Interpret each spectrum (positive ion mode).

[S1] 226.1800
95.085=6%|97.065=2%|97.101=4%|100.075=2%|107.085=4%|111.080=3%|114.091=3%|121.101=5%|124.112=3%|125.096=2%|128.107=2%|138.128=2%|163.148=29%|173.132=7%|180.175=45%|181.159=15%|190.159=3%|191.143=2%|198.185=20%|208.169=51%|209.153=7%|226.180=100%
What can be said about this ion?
Composition C13H24NO2+; not identified further. It comes off at 194 s.
Peak assignments: 226.180: C13H24NO2+ precursor; 209.153: C13H21O2+; 208.169: C13H22NO+; 198.185: C12H24NO+; 191.143: C13H19O+; 190.159: C13H20N+; 181.159: C12H21O+; 180.175: C12H22N+; 173.132: C13H17+; 163.148: C12H19+; 138.128: C9H16N+; 124.112: C8H14N+; 121.101: C9H13+; 114.091: C6H12NO+; 111.080: C7H11O+; 107.085: C8H11+; 97.101: C7H13+; 95.085: C7H11+

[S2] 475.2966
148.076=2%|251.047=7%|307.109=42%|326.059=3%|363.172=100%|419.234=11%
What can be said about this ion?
C28H44O4P+; most likely C28H43O4P as [M+H]+. No structure assigned. Class: Organic phosphoric acids and derivatives. It comes off at 169 s.
Ranked candidates for C28H43O4P [M+H]+: bis(2,4-ditert-butylphenyl) hydrogen phosphate, CC(C)(C)c1ccc(OP(=O)(O)Oc2ccc(C(C)(C)C)cc2C(C)(C)C)c(C(C)(C)C)c1: 0.35; none of these: 0.65
Peak assignments: 419.234: C24H36O4P+; 363.172: C20H28O4P+; 307.109: C16H20O4P+; 251.047: C12H12O4P+

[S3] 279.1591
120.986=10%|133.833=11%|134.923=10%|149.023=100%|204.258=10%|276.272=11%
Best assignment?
C16H23O4+; most likely C16H22O4 as [M+H]+. No structure assigned. Class: Benzene and substituted derivatives. It comes off at 68 s.
Ranked candidates for C16H22O4 [M+H]+: Diisobutyl phthalate, CC(C)COC(=O)c1ccccc1C(=O)OCC(C)C: 0.30; Octyl hydrogen phthalate, CCCCCCCCOC(=O)c1ccccc1C(=O)O: 0.06; Dibutyl phthalate, CCCCOC(=O)c1ccccc1C(=O)OCCCC: 0.06; 2-Methyl butyl propyl phthalate, CCCOC(=O)c1ccccc1C(=O)OCC(C)CC: 0.03; none of these: 0.55
Peak assignments: 149.023: C8H5O3+

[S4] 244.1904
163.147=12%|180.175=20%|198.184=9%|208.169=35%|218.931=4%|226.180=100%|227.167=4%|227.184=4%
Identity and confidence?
C13H26NO3+; most likely C13H25NO3 as [M+H]+. No structure assigned. It comes off at 196 s.
Ranked candidates for C13H25NO3 [M+H]+: 13-amino-13-oxotridecanoic acid, NC(=O)CCCCCCCCCCCC(=O)O (in silico): 0.08; N-Undecanoylglycine, CCCCCCCCCCC(=O)NCC(=O)O: 0.05; NCCCC(=O)CCCCCCCCC(=O)O (in silico): 0.04; none of these: 0.83
Peak assignments: 226.180: C13H24NO2+; 208.169: C13H22NO+; 198.184: C12H24NO+; 180.175: C12H22N+; 163.147: C12H19+

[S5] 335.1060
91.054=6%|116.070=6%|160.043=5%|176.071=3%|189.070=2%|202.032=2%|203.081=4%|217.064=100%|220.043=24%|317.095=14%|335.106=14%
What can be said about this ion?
[M+H]+ of Penicillin G (C16H18N2O4S); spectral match. CC1(C)SC2C(N=C(O)Cc3ccccc3)C(=O)N2C1C(=O)O. Belongs to Organic acids and derivatives / Carboxylic acids and derivatives. It comes off at 162 s.
Peak assignments: 335.106: C16H19N2O4S+ precursor; 317.095: C16H17N2O3S+; 220.043: C11H10NO2S+; 217.064: C8H13N2O3S+; 203.081: C11H11N2O2+; 176.071: C10H10NO2+; 160.043: C6H10NO2S+; 116.070: C5H10NO2+; 91.054: C7H7+ benzyl/tropylium

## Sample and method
Organism or sample type: Homo sapiens
Instrument: LTQ Orbitrap Velos
Study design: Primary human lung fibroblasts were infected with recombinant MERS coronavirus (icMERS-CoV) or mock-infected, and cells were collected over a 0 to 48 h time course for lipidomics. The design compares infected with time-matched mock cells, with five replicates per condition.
Treatment: mock infection (no virus)
Method: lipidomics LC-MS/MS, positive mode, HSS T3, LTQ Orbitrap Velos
Time: 24 h
Material: primary lung fibroblasts
Data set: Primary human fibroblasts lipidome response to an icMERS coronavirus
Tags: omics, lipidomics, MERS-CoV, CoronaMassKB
